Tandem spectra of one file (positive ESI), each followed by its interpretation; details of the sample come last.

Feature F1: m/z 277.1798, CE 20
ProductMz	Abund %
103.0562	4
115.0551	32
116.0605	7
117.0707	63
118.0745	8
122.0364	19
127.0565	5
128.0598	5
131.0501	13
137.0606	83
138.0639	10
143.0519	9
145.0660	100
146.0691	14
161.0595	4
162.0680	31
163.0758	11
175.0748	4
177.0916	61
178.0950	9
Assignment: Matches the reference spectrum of 6-Gingerol. Formula C17H26O4, ion [M+H-H2O]+, structure CCCCCC(O)CC(=O)CCc1ccc(O)c(OC)c1. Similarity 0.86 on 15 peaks. Retention time: 0.6 min.
Peak formulas, by exact mass: 115.0551 C9H7+ (loss of C8H18O3) | 117.0707 C9H9+ (loss of C8H16O3) | 131.0501 C9H7O+ (loss of C8H18O2) | 137.0606 C8H9O2+ (loss of C9H16O) | 145.0660 C10H9O+ (loss of C7H16O2) | 161.0595 C10H9O2+ (loss of C7H16O) | 163.0758 C10H11O2+ (loss of C7H14O) | 175.0748 C11H11O2+ (loss of C6H14O) | 177.0916 C11H13O2+ (loss of C6H12O)

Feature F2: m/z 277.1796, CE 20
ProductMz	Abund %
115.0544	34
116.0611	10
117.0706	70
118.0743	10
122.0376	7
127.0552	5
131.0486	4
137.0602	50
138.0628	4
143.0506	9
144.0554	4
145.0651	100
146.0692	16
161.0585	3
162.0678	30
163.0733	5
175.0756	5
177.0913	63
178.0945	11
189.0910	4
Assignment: Level 2: 6-Gingerol | C17H26O4 | [M+H-H2O]+ | CCCCCC(O)CC(=O)CCc1ccc(O)c(OC)c1 No standard was run, so an isomer is possible. Retention time: 0.5 min.
Peak formulas, by exact mass: 115.0544 C9H7+ (loss of C8H18O3) | 117.0706 C9H9+ (loss of C8H16O3) | 131.0486 C9H7O+ (loss of C8H18O2) | 137.0602 C8H9O2+ (loss of C9H16O) | 143.0506 C10H7O+ (loss of C7H18O2) | 145.0651 C10H9O+ (loss of C7H16O2) | 161.0585 C10H9O2+ (loss of C7H16O) | 175.0756 C11H11O2+ (loss of C6H14O) | 177.0913 C11H13O2+ (loss of C6H12O) | 189.0910 C12H13O2+ (loss of C5H12O)

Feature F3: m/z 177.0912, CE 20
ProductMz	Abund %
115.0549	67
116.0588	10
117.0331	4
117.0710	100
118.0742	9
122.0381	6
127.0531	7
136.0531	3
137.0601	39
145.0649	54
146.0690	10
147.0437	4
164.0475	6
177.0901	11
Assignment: Ion formula C11H13O2+; adduct and structure open. May be an in-source fragment. Retention time: 0.6 min.
Peak formulas, by exact mass: 115.0549 C9H7+ (loss of C2H6O2) | 117.0331 C8H5O+ (loss of C3H8O) | 117.0710 C9H9+ (loss of C2H4O2) | 127.0531 C10H7+ (loss of CH6O2) | 137.0601 C8H9O2+ (loss of C3H4) | 145.0649 C10H9O+ (loss of CH4O) | 177.0901 precursor

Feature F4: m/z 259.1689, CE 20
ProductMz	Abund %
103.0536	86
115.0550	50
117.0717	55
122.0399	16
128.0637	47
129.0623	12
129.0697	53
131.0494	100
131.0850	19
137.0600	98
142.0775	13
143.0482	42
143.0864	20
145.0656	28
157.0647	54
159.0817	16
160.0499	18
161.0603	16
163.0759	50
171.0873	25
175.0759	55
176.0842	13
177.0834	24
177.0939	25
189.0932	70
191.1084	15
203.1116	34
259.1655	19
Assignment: Ion formula C17H23O2+; adduct and structure open. Retention time: 0.5 min.
Peak formulas, by exact mass: 103.0536 C8H7+ (loss of C9H16O2) | 115.0550 C9H7+ (loss of C8H16O2) | 129.0697 C10H9+ (loss of C7H14O2) | 131.0494 C9H7O+ (loss of C8H16O) | 131.0850 C10H11+ (loss of C7H12O2) | 137.0600 C8H9O2+ (loss of C9H14) | 143.0482 C10H7O+ (loss of C7H16O) | 143.0864 C11H11+ (loss of C6H12O2) | 145.0656 C10H9O+ (loss of C7H14O) | 157.0647 C11H9O+ (loss of C6H14O) | 159.0817 C11H11O+ (loss of C6H12O) | 161.0603 C10H9O2+ (loss of C7H14) | 163.0759 C10H11O2+ (loss of C7H12) | 175.0759 C11H11O2+ (loss of C6H12) | 191.1084 C12H15O2+ (loss of C5H8)

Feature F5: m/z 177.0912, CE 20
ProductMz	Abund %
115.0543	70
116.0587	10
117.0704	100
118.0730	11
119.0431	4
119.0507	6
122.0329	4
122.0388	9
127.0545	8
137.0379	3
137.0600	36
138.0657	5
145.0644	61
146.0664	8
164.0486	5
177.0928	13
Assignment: Ion formula C11H13O2+; adduct and structure open. Retention time: 0.5 min.
Peak formulas, by exact mass: 115.0543 C9H7+ (loss of C2H6O2) | 117.0704 C9H9+ (loss of C2H4O2) | 119.0507 C8H7O+ (loss of C3H6O) | 127.0545 C10H7+ (loss of CH6O2) | 137.0600 C8H9O2+ (loss of C3H4) | 145.0644 C10H9O+ (loss of CH4O) | 177.0928 precursor

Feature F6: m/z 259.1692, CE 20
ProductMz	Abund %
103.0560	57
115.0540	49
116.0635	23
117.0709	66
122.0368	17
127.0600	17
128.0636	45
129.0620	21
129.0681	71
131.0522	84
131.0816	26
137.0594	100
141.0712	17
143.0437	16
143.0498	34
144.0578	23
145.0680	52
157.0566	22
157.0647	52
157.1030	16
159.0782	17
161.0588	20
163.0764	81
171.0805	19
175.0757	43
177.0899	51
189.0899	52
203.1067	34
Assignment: Ion formula C17H23O2+; adduct and structure open. Retention time: 0.5 min.
Peak formulas, by exact mass: 115.0540 C9H7+ (loss of C8H16O2) | 117.0709 C9H9+ (loss of C8H14O2) | 137.0594 C8H9O2+ (loss of C9H14) | 141.0712 C11H9+ (loss of C6H14O2) | 143.0498 C10H7O+ (loss of C7H16O) | 157.0647 C11H9O+ (loss of C6H14O) | 161.0588 C10H9O2+ (loss of C7H14) | 163.0764 C10H11O2+ (loss of C7H12) | 171.0805 C12H11O+ (loss of C5H12O) | 175.0757 C11H11O2+ (loss of C6H12) | 177.0899 C11H13O2+ (loss of C6H10) | 189.0899 C12H13O2+ (loss of C5H10) | 203.1067 C13H15O2+ (loss of C4H8)

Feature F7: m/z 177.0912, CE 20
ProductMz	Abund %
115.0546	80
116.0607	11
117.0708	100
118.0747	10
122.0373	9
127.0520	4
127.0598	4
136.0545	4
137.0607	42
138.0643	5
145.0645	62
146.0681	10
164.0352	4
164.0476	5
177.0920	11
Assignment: Ion formula C11H13O2+; adduct and structure open. May be an in-source fragment. May be an in-source fragment of F1. Retention time: 0.5 min.
Peak formulas, by exact mass: 115.0546 C9H7+ (loss of C2H6O2) | 117.0708 C9H9+ (loss of C2H4O2) | 137.0607 C8H9O2+ (loss of C3H4) | 145.0645 C10H9O+ (loss of CH4O) | 177.0920 precursor

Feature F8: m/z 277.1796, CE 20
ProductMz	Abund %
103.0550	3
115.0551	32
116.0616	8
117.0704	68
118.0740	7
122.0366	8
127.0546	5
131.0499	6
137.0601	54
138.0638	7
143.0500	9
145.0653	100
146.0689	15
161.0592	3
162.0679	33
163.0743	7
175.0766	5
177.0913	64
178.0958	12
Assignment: [M+H-H2O]+ of 6-Gingerol (C17H26O4); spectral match. CCCCCC(O)CC(=O)CCc1ccc(O)c(OC)c1. Class: Benzenoids / Phenols. Retention time: 0.6 min.
Peak formulas, by exact mass: 103.0550 C8H7+ (loss of C9H18O3) | 115.0551 C9H7+ (loss of C8H18O3) | 117.0704 C9H9+ (loss of C8H16O3) | 131.0499 C9H7O+ (loss of C8H18O2) | 137.0601 C8H9O2+ (loss of C9H16O) | 143.0500 C10H7O+ (loss of C7H18O2) | 145.0653 C10H9O+ (loss of C7H16O2) | 161.0592 C10H9O2+ (loss of C7H16O) | 163.0743 C10H11O2+ (loss of C7H14O) | 175.0766 C11H11O2+ (loss of C6H14O) | 177.0913 C11H13O2+ (loss of C6H12O)

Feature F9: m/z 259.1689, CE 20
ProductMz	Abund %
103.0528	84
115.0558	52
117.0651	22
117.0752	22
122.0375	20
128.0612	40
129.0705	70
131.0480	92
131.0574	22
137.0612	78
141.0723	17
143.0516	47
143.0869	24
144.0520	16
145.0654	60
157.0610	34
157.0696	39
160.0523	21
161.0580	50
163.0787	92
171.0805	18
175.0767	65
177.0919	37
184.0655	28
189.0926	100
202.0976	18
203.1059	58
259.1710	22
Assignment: Ion formula C17H23O2+; adduct and structure open. Retention time: 0.5 min.
Peak formulas, by exact mass: 103.0528 C8H7+ (loss of C9H16O2) | 115.0558 C9H7+ (loss of C8H16O2) | 129.0705 C10H9+ (loss of C7H14O2) | 131.0480 C9H7O+ (loss of C8H16O) | 137.0612 C8H9O2+ (loss of C9H14) | 143.0869 C11H11+ (loss of C6H12O2) | 145.0654 C10H9O+ (loss of C7H14O) | 171.0805 C12H11O+ (loss of C5H12O) | 175.0767 C11H11O2+ (loss of C6H12) | 177.0919 C11H13O2+ (loss of C6H10) | 189.0926 C12H13O2+ (loss of C5H10) | 203.1059 C13H15O2+ (loss of C4H8) | 259.1710 precursor

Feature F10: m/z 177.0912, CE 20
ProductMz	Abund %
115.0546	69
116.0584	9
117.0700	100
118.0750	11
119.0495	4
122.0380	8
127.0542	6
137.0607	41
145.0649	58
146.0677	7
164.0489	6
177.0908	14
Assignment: Ion formula C11H13O2+; adduct and structure open. Retention time: 0.5 min.
Peak formulas, by exact mass: 115.0546 C9H7+ (loss of C2H6O2) | 117.0700 C9H9+ (loss of C2H4O2) | 127.0542 C10H7+ (loss of CH6O2) | 137.0607 C8H9O2+ (loss of C3H4) | 145.0649 C10H9O+ (loss of CH4O) | 177.0908 precursor

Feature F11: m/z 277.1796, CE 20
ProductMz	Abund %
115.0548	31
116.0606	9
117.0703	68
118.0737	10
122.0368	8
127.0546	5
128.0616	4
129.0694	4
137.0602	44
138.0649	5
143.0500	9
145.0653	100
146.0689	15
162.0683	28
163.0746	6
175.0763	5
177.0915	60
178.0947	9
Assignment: Putatively 6-Gingerol (C17H26O4, [M+H-H2O]+): CCCCCC(O)CC(=O)CCc1ccc(O)c(OC)c1. Class: Phenols. Retention time: 0.5 min.
Peak formulas, by exact mass: 115.0548 C9H7+ (loss of C8H18O3) | 117.0703 C9H9+ (loss of C8H16O3) | 129.0694 C10H9+ (loss of C7H16O3) | 137.0602 C8H9O2+ (loss of C9H16O) | 143.0500 C10H7O+ (loss of C7H18O2) | 145.0653 C10H9O+ (loss of C7H16O2) | 163.0746 C10H11O2+ (loss of C7H14O) | 175.0763 C11H11O2+ (loss of C6H14O) | 177.0915 C11H13O2+ (loss of C6H12O)

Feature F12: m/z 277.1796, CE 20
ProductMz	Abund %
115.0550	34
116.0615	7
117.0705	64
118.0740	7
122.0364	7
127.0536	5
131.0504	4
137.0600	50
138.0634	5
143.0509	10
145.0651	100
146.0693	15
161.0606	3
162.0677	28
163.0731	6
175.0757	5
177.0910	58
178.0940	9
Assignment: Putatively 6-Gingerol (C17H26O4, [M+H-H2O]+): CCCCCC(O)CC(=O)CCc1ccc(O)c(OC)c1. Compound class: Phenols. Retention time: 0.5 min.
Peak formulas, by exact mass: 115.0550 C9H7+ (loss of C8H18O3) | 117.0705 C9H9+ (loss of C8H16O3) | 131.0504 C9H7O+ (loss of C8H18O2) | 137.0600 C8H9O2+ (loss of C9H16O) | 145.0651 C10H9O+ (loss of C7H16O2) | 161.0606 C10H9O2+ (loss of C7H16O) | 175.0757 C11H11O2+ (loss of C6H14O) | 177.0910 C11H13O2+ (loss of C6H12O)

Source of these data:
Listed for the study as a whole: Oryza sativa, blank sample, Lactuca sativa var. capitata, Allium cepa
Mass spectrometer: Waters Xevo G2 Q-Tof
This injection: organism: Zingiber officinale; tissue: rhizome
Project: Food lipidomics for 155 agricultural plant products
